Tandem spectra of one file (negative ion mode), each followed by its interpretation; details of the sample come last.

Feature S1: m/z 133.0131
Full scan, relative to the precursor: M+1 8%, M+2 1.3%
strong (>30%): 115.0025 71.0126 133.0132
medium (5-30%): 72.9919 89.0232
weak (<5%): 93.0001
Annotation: Ion formula C4H5O5-; adduct and structure open. Estimated probability 0.92. Observed at 13.6 min. CE 35.
Peak formulas, by exact mass: 71.0126 = C3H3O2- loss of CH2O3; 72.9919 = C2HO3- loss of C2H4O2; 89.0232 = C3H5O3- loss of CO2; 115.0025 = C4H3O4- loss of H2O; 133.0132 = C4H5O5- precursor

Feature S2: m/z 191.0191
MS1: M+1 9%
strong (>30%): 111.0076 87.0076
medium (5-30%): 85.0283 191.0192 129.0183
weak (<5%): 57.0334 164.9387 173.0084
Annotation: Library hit: Citric acid; C6H8O7; [M-H]-; O=C(O)CC(O)(CC(=O)O)C(=O)O. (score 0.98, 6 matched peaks). Observed at 15.1 min. CE 35.
Peak formulas, by exact mass: 57.0334 = C3H5O-; 85.0283 = C4H5O2-; 87.0076 = C3H3O3-; 111.0076 = C5H3O3- loss of CH4O4; 129.0183 = C5H5O4- loss of CH2O3; 173.0084 = C6H5O6- loss of H2O; 191.0192 = C6H7O7- precursor

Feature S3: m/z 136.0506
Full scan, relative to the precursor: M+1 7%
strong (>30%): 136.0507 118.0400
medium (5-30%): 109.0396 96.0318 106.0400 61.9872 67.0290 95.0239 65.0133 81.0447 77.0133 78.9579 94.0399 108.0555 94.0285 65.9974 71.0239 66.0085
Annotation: Ion formula C6H6N3O-; adduct and structure open. Estimated probability 0.91. Observed at 17.2 min. CE 35.
Peak formulas, by exact mass: 65.0133 = C3HN2- loss of C3H5NO; 65.9974 = C3NO- loss of C3H6N2; 67.0290 = C3H3N2- loss of C3H3NO; 71.0239 = C2H3N2O- loss of C4H3N; 77.0133 = C4HN2- loss of C2H5NO; 81.0447 = C4H5N2- loss of C2HNO; 94.0285 = C5H4NO- loss of CH2N2; 94.0399 = C4H4N3- loss of C2H2O; 95.0239 = C4H3N2O- loss of C2H3N; 96.0318 = C4H4N2O-•; 106.0400 = C5H4N3- loss of CH2O; 108.0555 = C5H6N3- loss of CO; 109.0396 = C5H5N2O- loss of HCN; 118.0400 = C6H4N3- loss of H2O; 136.0507 = C6H6N3O- precursor

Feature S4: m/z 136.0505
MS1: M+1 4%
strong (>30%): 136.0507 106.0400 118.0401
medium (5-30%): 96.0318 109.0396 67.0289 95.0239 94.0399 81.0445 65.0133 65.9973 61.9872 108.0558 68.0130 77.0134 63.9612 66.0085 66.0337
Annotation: Ion formula C6H6N3O-; adduct and structure open. Estimated probability 0.91. Observed at 22.0 min. CE 35.
Peak formulas, by exact mass: 65.0133 = C3HN2- loss of C3H5NO; 65.9973 = C3NO- loss of C3H6N2; 66.0337 = C4H4N- loss of C2H2N2O; 67.0289 = C3H3N2- loss of C3H3NO; 68.0130 = C3H2NO- loss of C3H4N2; 77.0134 = C4HN2- loss of C2H5NO; 81.0445 = C4H5N2- loss of C2HNO; 94.0399 = C4H4N3- loss of C2H2O; 95.0239 = C4H3N2O- loss of C2H3N; 96.0318 = C4H4N2O-•; 106.0400 = C5H4N3- loss of CH2O; 108.0558 = C5H6N3- loss of CO; 109.0396 = C5H5N2O- loss of HCN; 118.0401 = C6H4N3- loss of H2O; 136.0507 = C6H6N3O- precursor

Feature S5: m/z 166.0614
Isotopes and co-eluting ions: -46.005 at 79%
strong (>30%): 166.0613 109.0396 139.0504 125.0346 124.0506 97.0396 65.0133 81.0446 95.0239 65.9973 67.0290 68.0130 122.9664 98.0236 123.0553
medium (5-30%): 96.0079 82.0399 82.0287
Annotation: Best ion formula, uncertain: C7H8N3O2-. Estimated probability 0.85. Observed at 25.0 min. CE 35.
Peak formulas, by exact mass: 65.0133 = C3HN2-; 65.9973 = C3NO-; 67.0290 = C3H3N2- loss of C4H5NO2; 68.0130 = C3H2NO- loss of C4H6N2O; 81.0446 = C4H5N2- loss of C3H3NO2; 82.0287 = C4H4NO- loss of C3H4N2O; 82.0399 = C3H4N3- loss of C4H4O2; 95.0239 = C4H3N2O- loss of C3H5NO; 96.0079 = C4H2NO2- loss of C3H6N2; 97.0396 = C4H5N2O- loss of C3H3NO; 98.0236 = C4H4NO2- loss of C3H4N2; 109.0396 = C5H5N2O- loss of C2H3NO; 123.0553 = C6H7N2O- loss of HNCO; 124.0506 = C5H6N3O- loss of C2H2O; 125.0346 = C5H5N2O2- loss of C2H3N; 139.0504 = C6H7N2O2- loss of HCN; 166.0613 = C7H8N3O2- precursor

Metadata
MS platform: Q Exactive
Study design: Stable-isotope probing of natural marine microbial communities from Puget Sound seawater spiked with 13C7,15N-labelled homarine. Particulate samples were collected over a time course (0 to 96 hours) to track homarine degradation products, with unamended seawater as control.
Setting: Puget Sound seawater, 8 m depth, summer
Treatment: 13C7,15N-labelled homarine
Latitude and longitude as deposited: 48.15 N, 123.01 W
Dose: 90 nM
Material: marine particulate matter on filter
Method: HILIC negative mode DDA
Time: 24 hours
Study: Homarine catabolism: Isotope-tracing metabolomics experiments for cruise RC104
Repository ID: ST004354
